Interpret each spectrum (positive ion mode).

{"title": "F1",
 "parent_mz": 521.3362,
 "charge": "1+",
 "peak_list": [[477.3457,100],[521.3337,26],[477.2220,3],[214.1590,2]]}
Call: The ion is C32H45N2O4+. It comes off at 6.4 min.
Peaks: 477.3457 = C31H45N2O2+ (CO2 lost); 521.3337 = C32H45N2O4+ precursor

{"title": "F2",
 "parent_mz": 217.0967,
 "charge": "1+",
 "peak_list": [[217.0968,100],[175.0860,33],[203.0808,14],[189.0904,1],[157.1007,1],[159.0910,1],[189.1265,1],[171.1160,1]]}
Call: Likely formula C12H12N2O2 ([M+H]+, ion C12H13N2O2+). It comes off at 6.7 min.
Peaks: 175.0860 = C10H11N2O+ (C2H2O lost); 203.0808 = C11H11N2O2+ (CH2 lost); 217.0968 = C12H13N2O2+ precursor

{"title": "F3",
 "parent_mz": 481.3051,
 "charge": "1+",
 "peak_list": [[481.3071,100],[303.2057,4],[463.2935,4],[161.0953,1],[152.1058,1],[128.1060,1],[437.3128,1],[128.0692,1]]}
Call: Not annotated. It comes off at 6.2 min.

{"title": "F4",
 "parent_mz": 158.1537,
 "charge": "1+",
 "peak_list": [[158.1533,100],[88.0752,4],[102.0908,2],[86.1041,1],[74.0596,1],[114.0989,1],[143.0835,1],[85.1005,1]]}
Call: Likely formula C9H19NO ([M+H]+, ion C9H20NO+). It comes off at 7.2 min.
Chance of each structure for C9H19NO [M+H]+: Nonanamide, CCCCCCCCC(N)=O 34%; N-heptylacetamide, CCCCCCCNC(C)=O 4%; other 62%
Peaks: 74.0596 = C3H8NO+ (C6H12 lost); 85.1005 = C6H13+ (C3H7NO lost); 88.0752 = C4H10NO+ (C5H10 lost); 102.0908 = C5H12NO+ (C4H8 lost); 158.1533 = C9H20NO+ precursor

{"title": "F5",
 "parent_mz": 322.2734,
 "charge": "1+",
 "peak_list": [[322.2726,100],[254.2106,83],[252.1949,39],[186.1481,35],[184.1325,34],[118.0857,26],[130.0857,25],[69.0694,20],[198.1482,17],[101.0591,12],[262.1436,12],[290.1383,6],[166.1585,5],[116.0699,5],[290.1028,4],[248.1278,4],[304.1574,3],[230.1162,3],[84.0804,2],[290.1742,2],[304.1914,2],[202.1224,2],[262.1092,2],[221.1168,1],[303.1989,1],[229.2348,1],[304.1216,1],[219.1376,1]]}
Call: The ion is C20H36NO2+. It comes off at 6.8 min.
Peaks: 69.0694 = C5H9+; 101.0591 = C5H9O2+; 116.0699 = C5H10NO2+; 118.0857 = C5H12NO2+; 130.0857 = C6H12NO2+; 166.1585 = C11H20N+; 184.1325 = C10H18NO2+; 186.1481 = C10H20NO2+; 198.1482 = C11H20NO2+; 252.1949 = C15H26NO2+ (C5H10 lost); 254.2106 = C15H28NO2+ (C5H8 lost); 322.2726 = C20H36NO2+ precursor

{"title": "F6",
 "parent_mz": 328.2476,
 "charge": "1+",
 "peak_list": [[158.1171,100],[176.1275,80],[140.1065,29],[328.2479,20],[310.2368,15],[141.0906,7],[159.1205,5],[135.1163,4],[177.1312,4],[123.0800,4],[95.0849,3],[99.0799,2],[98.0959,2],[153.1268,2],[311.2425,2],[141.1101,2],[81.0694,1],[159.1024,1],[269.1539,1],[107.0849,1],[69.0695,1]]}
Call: [M+H]+ of C18H33NO4; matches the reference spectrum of CC(C)CC1NC(=O)CCCCCCCC(C)OC(=O)CC1O. Isomers are not excluded. It comes off at 7.9 min.
Peaks: 107.0849 = C8H11+; 123.0800 = C8H11O+; 135.1163 = C10H15+; 140.1065 = C8H14NO+; 158.1171 = C8H16NO2+; 176.1275 = C8H18NO3+; 310.2368 = C18H32NO3+ (H2O lost); 328.2479 = C18H34NO4+ precursor

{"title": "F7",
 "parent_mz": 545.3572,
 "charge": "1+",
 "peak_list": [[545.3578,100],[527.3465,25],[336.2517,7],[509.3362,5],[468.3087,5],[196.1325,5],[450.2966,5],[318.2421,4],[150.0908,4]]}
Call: The ion is C31H49N2O6+. It comes off at 6.0 min.
Peaks: 150.0908 = C9H12NO+; 196.1325 = C11H18NO2+; 318.2421 = C20H32NO2+; 336.2517 = C20H34NO3+; 450.2966 = C26H42O6+•; 468.3087 = C29H42NO4+ (C2H7NO2 lost); 509.3362 = C31H45N2O4+ (2 H2O lost); 527.3465 = C31H47N2O5+ (H2O lost); 545.3578 = C31H49N2O6+ precursor

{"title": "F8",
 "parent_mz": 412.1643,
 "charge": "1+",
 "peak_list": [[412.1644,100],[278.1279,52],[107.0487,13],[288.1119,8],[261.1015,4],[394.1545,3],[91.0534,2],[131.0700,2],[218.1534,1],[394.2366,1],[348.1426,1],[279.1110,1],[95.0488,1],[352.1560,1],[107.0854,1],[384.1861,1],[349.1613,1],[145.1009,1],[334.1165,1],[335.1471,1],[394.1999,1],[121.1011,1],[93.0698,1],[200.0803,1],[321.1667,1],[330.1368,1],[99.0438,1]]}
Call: [M+H]+, C25H21N3O3, O=C(Cc1ccc(O)cc1)Nc1ncc(-c2ccc(O)cc2)nc1Cc1ccccc1, Coelenteramide [level 2]. It comes off at 7.0 min.
Peaks: 91.0534 = C7H7+ benzyl/tropylium; 107.0487 = C7H7O+ hydroxybenzyl; 200.0803 = C11H10N3O+; 261.1015 = C17H13N2O+ (piece *c1ncc(-c2ccc(O)cc2)nc1Cc1ccccc1); 278.1279 = C17H16N3O+ (piece *Nc1ncc(-c2ccc(O)cc2)nc1Cc1ccccc1); 279.1110 = C17H15N2O2+; 288.1119 = C18H14N3O+; 334.1165 = C19H16N3O3+ (piece *Cc1nc(-c2ccc(O)cc2)cnc1NC(=O)Cc1ccc(O)cc1); 394.1545 = C25H20N3O2+ (H2O lost); 412.1644 = C25H22N3O3+ precursor

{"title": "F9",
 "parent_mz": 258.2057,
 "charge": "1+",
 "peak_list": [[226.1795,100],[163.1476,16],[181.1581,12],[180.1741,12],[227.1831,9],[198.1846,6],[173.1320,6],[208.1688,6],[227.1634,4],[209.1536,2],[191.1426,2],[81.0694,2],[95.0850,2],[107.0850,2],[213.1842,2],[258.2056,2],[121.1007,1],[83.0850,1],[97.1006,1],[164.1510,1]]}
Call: Likely formula C14H27NO3 ([M+H]+, ion C14H28NO3+). It comes off at 8.1 min.
Chance of each structure for C14H27NO3 [M+H]+: COC(=O)CCCCCCCCCCCC(N)=O (in silico) 9%; 14-amino-14-oxotetradecanoic acid, NC(=O)CCCCCCCCCCCCC(=O)O (in silico) 3%; other 88%
Peaks: 163.1476 = C12H19+ (C2H9NO3 lost); 173.1320 = C13H17+ (CH11NO3 lost); 180.1741 = C12H22N+ (C2H6O3 lost); 181.1581 = C12H21O+ (C2H7NO2 lost); 198.1846 = C12H24NO+ (C2H4O2 lost); 208.1688 = C13H22NO+ (CH6O2 lost); 226.1795 = C13H24NO2+ (CH4O lost); 258.2056 = C14H28NO3+ precursor

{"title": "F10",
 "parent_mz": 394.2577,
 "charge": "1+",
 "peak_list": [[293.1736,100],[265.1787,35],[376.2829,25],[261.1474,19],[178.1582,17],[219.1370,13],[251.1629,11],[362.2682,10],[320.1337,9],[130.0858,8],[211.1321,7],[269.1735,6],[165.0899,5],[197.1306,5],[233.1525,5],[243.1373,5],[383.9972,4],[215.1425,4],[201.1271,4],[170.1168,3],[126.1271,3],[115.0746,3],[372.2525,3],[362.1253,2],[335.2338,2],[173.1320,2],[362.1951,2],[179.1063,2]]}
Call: The ion is C22H36NO5+. It comes off at 7.0 min.
Peaks: 130.0858 = C6H12NO2+; 165.0899 = C10H13O2+; 178.1582 = C12H20N+; 211.1321 = C12H19O3+; 215.1425 = C15H19O+; 219.1370 = C14H19O2+; 233.1525 = C15H21O2+; 251.1629 = C15H23O3+; 261.1474 = C16H21O3+; 265.1787 = C16H25O3+; 269.1735 = C15H25O4+; 293.1736 = C17H25O4+

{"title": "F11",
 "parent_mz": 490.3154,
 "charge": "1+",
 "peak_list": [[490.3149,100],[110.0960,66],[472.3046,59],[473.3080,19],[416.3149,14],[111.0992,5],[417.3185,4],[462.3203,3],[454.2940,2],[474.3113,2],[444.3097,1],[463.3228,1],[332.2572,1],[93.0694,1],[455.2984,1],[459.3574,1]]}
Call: Tentative composition C28H44NO6+. It comes off at 6.1 min.
Peaks: 110.0960 = C7H12N+; 416.3149 = C26H42NO3+ (C2H2O3 lost); 462.3203 = C27H44NO5+ (CO lost); 472.3046 = C28H42NO5+ (H2O lost); 490.3149 = C28H44NO6+ precursor

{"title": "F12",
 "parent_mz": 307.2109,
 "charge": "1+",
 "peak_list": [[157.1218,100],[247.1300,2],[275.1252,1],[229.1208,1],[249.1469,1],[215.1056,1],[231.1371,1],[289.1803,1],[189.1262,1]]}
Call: Likely formula C15H30O6 ([M+H]+, ion C15H31O6+). It comes off at 7.3 min.
Chance of each structure for C15H30O6 [M+H]+: 2-[2-[2-(2-hydroxyethoxy)ethoxy]ethoxy]ethyl heptanoate, CCCCCCC(=O)OCCOCCOCCOCCO 34%; other 66%
Peaks: 157.1218 = C9H17O2+

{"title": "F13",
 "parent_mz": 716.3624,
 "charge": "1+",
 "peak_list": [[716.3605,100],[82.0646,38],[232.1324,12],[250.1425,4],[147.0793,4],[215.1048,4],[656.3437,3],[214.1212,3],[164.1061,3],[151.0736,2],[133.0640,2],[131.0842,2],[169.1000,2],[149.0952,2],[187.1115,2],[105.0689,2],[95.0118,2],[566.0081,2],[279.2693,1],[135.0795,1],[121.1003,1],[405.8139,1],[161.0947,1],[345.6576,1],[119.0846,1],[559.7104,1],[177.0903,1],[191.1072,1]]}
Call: Level 4: C40H48ClF2N7O | [M+H]+. It comes off at 6.8 min.
Peaks: 82.0646 = C5H8N+; 105.0689 = C8H9+; 131.0842 = C10H11+; 133.0640 = C9H9O+; 149.0952 = C10H13O+; 164.1061 = C10H14NO+; 250.1425 = C9H21ClN5O+; 716.3605 = C40H49ClF2N7O+ precursor

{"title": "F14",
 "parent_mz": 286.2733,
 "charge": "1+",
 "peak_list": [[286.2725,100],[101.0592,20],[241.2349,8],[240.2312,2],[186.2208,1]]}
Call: The ion is C17H36NO2+. It comes off at 7.4 min.
Peaks: 101.0592 = C5H9O2+; 186.2208 = C12H28N+; 240.2312 = C15H30NO+ (C2H6O lost); 286.2725 = C17H36NO2+ precursor

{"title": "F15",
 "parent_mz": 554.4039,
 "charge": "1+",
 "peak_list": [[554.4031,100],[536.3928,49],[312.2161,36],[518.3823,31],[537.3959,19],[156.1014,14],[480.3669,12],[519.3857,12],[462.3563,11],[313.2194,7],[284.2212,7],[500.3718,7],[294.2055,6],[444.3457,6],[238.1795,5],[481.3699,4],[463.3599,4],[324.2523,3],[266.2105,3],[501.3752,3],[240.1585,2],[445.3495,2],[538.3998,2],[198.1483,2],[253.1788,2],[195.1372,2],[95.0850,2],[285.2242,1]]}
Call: Likely formula C31H55NO7 ([M+H]+, ion C31H56NO7+). It comes off at 7.2 min.
Peaks: 156.1014 = C8H14NO2+; 238.1795 = C14H24NO2+; 240.1585 = C13H22NO3+; 266.2105 = C16H28NO2+; 284.2212 = C16H30NO3+; 294.2055 = C17H28NO3+; 312.2161 = C17H30NO4+; 324.2523 = C19H34NO3+; 444.3457 = C28H46NO3+; 462.3563 = C28H48NO4+ (C3H8O3 lost); 480.3669 = C28H50NO5+ (C3H6O2 lost); 500.3718 = C31H50NO4+ (3 H2O lost); 518.3823 = C31H52NO5+ (2 H2O lost); 536.3928 = C31H54NO6+ (H2O lost); 554.4031 = C31H56NO7+ precursor

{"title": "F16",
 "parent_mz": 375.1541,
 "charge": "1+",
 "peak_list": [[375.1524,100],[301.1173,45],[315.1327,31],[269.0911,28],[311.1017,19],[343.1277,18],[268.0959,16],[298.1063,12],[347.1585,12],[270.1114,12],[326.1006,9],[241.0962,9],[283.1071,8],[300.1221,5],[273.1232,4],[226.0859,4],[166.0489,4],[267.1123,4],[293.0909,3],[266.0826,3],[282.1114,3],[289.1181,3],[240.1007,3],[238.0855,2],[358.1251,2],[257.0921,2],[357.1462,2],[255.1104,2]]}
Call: Likely formula C19H22N2O6 ([M+H]+, ion C19H23N2O6+). It comes off at 5.6 min.
Peaks: 166.0489 = C8H8NO3+; 226.0859 = C14H12NO2+; 238.0855 = C15H12NO2+; 240.1007 = C15H14NO2+; 241.0962 = C14H13N2O2+; 267.1123 = C16H15N2O2+; 268.0959 = C16H14NO3+; 269.0911 = C15H13N2O3+; 270.1114 = C16H16NO3+; 273.1232 = C15H17N2O3+; 282.1114 = C17H16NO3+ (C2H7NO3 lost); 283.1071 = C16H15N2O3+ (C3H8O3 lost); 289.1181 = C15H17N2O4+ (C4H6O2 lost); 293.0909 = C17H13N2O3+ (C2H10O3 lost); 298.1063 = C17H16NO4+ (C2H7NO2 lost); 300.1221 = C17H18NO4+ (C2H5NO2 lost); 301.1173 = C16H17N2O4+ (C3H6O2 lost); 311.1017 = C17H15N2O4+ (C2H8O2 lost); 315.1327 = C17H19N2O4+ (C2H4O2 lost); 326.1006 = C18H16NO5+ (CH7NO lost); 343.1277 = C18H19N2O5+ (CH4O lost); 347.1585 = C18H23N2O5+ (CO lost); 375.1524 = C19H23N2O6+ precursor

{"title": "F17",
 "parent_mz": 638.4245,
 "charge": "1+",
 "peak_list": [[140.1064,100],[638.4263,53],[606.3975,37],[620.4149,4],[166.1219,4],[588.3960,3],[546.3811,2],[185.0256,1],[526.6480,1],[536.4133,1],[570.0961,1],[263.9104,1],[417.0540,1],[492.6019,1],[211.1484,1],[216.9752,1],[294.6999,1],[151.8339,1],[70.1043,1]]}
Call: C35H60NO9+ fits the precursor and fragments; [M+H]+ of C35H59NO9. Structure not assigned. It comes off at 5.9 min.
Peaks: 140.1064 = C8H14NO+; 606.3975 = C34H56NO8+ (CH4O lost); 620.4149 = C35H58NO8+ (H2O lost); 638.4263 = C35H60NO9+ precursor

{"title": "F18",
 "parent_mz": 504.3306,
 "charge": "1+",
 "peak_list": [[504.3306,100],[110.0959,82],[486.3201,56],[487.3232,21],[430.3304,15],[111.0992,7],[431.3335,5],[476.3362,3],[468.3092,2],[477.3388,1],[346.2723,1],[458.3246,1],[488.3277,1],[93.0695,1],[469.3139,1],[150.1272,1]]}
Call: The ion is C29H46NO6+. It comes off at 6.2 min.
Peaks: 110.0959 = C7H12N+; 430.3304 = C27H44NO3+ (C2H2O3 lost); 486.3201 = C29H44NO5+ (H2O lost); 504.3306 = C29H46NO6+ precursor

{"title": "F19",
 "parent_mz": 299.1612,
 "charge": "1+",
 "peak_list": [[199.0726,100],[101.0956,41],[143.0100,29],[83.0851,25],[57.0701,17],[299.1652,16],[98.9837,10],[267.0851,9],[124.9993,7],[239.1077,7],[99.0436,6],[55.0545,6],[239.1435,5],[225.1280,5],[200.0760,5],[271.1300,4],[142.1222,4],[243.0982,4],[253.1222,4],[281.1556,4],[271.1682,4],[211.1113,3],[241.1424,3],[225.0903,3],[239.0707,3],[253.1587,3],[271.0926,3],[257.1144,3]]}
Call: Level 3: C12H27O6P | [M+H]+ | Bis(2-butoxyethyl) hydrogen phosphate or isomer | CCCCOCCOP(=O)(O)OCCOCCCC. It comes off at 5.7 min.
Peaks: 55.0545 = C4H7+; 57.0701 = C4H9+; 83.0851 = C6H11+; 98.9837 = H4O4P+; 101.0956 = C6H13O+; 143.0100 = C2H8O5P+; 199.0726 = C6H16O5P+; 243.0982 = C8H20O6P+ (C4H8 lost)

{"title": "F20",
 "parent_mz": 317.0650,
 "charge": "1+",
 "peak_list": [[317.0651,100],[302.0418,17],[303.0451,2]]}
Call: The ion is C16H13O7+. It comes off at 5.8 min.
Peaks: 302.0418 = C15H10O7+•; 317.0651 = C16H13O7+ precursor

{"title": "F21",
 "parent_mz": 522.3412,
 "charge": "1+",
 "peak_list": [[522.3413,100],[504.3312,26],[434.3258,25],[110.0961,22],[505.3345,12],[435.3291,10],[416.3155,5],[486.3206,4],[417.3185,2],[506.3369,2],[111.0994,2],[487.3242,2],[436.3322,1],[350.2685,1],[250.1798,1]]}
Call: Tentative composition C29H48NO7+. It comes off at 6.0 min.
Peaks: 110.0961 = C7H12N+; 434.3258 = C26H44NO4+ (C3H4O3 lost); 486.3206 = C29H44NO5+ (2 H2O lost); 504.3312 = C29H46NO6+ (H2O lost); 522.3413 = C29H48NO7+ precursor

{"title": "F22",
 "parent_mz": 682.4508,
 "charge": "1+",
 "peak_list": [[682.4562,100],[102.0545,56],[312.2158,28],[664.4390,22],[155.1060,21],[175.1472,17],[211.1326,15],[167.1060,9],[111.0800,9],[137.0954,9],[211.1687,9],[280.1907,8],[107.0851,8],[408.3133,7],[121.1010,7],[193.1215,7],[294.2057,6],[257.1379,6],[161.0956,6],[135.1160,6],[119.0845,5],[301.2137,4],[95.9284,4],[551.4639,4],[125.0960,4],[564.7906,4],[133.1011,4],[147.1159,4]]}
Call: Unknown. It comes off at 6.9 min.

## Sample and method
MS platform: Q Exactive
Run type: standard
Project: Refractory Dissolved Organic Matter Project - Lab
